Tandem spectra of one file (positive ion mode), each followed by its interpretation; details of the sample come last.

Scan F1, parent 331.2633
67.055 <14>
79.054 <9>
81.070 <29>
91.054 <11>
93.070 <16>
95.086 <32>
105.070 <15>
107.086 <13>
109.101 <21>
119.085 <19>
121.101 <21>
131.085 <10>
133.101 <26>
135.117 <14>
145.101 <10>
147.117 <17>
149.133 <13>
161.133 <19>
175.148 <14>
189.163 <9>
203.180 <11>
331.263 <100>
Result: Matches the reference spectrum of FA 22:5: C22H34O2, ion [M+H]+. Compound class: fatty acid. RT 7.9 min.
Peak assignments: 331.263 = C22H35O2+ (precursor); 203.180 = C15H23+; 189.163 = C14H21+; 175.148 = C13H19+; 161.133 = C12H17+; 149.133 = C11H17+; 147.117 = C11H15+; 145.101 = C11H13+; 135.117 = C10H15+; 133.101 = C10H13+; 131.085 = C10H11+; 121.101 = C9H13+; 119.085 = C9H11+; 109.101 = C8H13+; 107.086 = C8H11+; 105.070 = C8H9+; 95.086 = C7H11+; 93.070 = C7H9+; 91.054 = C7H7+; 81.070 = C6H9+; 79.054 = C6H7+

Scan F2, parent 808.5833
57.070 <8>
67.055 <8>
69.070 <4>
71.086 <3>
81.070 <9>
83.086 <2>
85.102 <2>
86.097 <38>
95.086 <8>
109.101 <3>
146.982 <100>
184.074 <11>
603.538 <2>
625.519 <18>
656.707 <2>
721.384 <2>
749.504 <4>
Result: Level 3: C44H84NO8P | [M+Na]+ | PC 36:2 or isomer. Compound class: phosphatidylcholine. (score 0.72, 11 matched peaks). RT 8.3 min.
Peak assignments: 146.982 = C2H5NaO4P+; 109.101 = C8H13+; 95.086 = C7H11+; 86.097 = C5H12N+; 83.086 = C6H11+; 81.070 = C6H9+

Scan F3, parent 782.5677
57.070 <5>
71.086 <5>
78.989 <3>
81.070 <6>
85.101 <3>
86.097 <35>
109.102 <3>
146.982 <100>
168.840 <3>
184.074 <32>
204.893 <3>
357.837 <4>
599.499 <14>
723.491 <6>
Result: Level 3: C42H82NO8P | [M+Na]+ | PC 34:1 or isomer. Belongs to phosphatidylcholine. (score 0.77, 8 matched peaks). RT 8.3 min.
Peak assignments: 146.982 = C2H5NaO4P+; 109.102 = C8H13+; 86.097 = C5H12N+; 81.070 = C6H9+; 71.086 = C5H11+

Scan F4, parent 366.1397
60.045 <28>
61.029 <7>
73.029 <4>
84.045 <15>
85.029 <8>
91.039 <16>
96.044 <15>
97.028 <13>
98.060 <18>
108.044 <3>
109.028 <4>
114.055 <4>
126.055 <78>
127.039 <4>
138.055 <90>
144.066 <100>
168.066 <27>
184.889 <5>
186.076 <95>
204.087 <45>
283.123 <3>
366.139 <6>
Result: Neutral formula C14H25NO11 ([M+H-H2O]+); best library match Glycan Lacto-N-biose, SMILES CC(=O)NC1C(O)OC(CO)C(O)C1OC1OC(CO)C(O)C(O)C1O. Regioisomers cannot be ruled out by MS2. Belongs to Organooxygen compounds. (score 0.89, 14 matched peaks). RT 8.8 min.
Peak assignments: 366.139 = C14H24NO10+ (precursor); 204.087 = C8H14NO5+; 186.076 = C8H12NO4+; 168.066 = C8H10NO3+; 144.066 = C6H10NO3+; 138.055 = C7H8NO2+; 127.039 = C6H7O3+; 126.055 = C6H8NO2+; 109.028 = C6H5O2+; 98.060 = C5H8NO+; 97.028 = C5H5O2+; 96.044 = C5H6NO+; 91.039 = C3H7O3+; 85.029 = C4H5O2+; 84.045 = C4H6NO+

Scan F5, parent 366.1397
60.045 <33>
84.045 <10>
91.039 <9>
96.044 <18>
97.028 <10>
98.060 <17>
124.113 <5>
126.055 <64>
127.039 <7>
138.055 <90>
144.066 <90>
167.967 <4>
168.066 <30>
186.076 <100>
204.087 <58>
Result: Glycan Lacto-N-biose, C14H25NO11, [M+H-H2O]+, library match (level 2). SMILES CC(=O)NC1C(O)OC(CO)C(O)C1OC1OC(CO)C(O)C(O)C1O Stereochemistry is not determined. Class: Organic oxygen compounds / Organooxygen compounds. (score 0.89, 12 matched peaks). RT 8.3 min.
Peak assignments: 204.087 = C8H14NO5+; 186.076 = C8H12NO4+; 168.066 = C8H10NO3+; 144.066 = C6H10NO3+; 138.055 = C7H8NO2+; 127.039 = C6H7O3+; 126.055 = C6H8NO2+; 98.060 = C5H8NO+; 97.028 = C5H5O2+; 96.044 = C5H6NO+; 91.039 = C3H7O3+; 84.045 = C4H6NO+

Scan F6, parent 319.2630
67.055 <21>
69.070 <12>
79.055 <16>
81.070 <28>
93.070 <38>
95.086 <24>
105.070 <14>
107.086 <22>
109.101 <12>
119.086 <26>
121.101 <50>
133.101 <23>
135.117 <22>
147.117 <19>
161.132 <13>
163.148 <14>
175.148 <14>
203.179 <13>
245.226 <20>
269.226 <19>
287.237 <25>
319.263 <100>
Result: Level 3: C21H34O2 | [M+H]+ | FA 20:4 methyl ester or isomer. The chain is known only by its carbons and double bonds. Class: fatty acid ester. RT 8.7 min.
Peak assignments: 319.263 = C21H35O2+ (precursor); 287.237 = C20H31O+ (loss of CH4O); 269.226 = C20H29+ (loss of CH6O2); 245.226 = C18H29+ (loss of C3H6O2); 203.179 = C15H23+; 175.148 = C13H19+; 163.148 = C12H19+; 161.132 = C12H17+; 147.117 = C11H15+; 135.117 = C10H15+; 133.101 = C10H13+; 121.101 = C9H13+; 119.086 = C9H11+; 109.101 = C8H13+; 107.086 = C8H11+; 105.070 = C8H9+; 95.086 = C7H11+; 93.070 = C7H9+

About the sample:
Source: Mus musculus
Mass spectrometer: Q Exactive
Study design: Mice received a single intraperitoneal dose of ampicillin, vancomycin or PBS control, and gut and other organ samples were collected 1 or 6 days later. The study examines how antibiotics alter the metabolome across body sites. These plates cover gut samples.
Sample: extract: methanol-water (1:1); material: esophagus; method: reverse phase C18, positive ESI, Q Exactive
Title: ABX 3D Mouse Plates 1-16
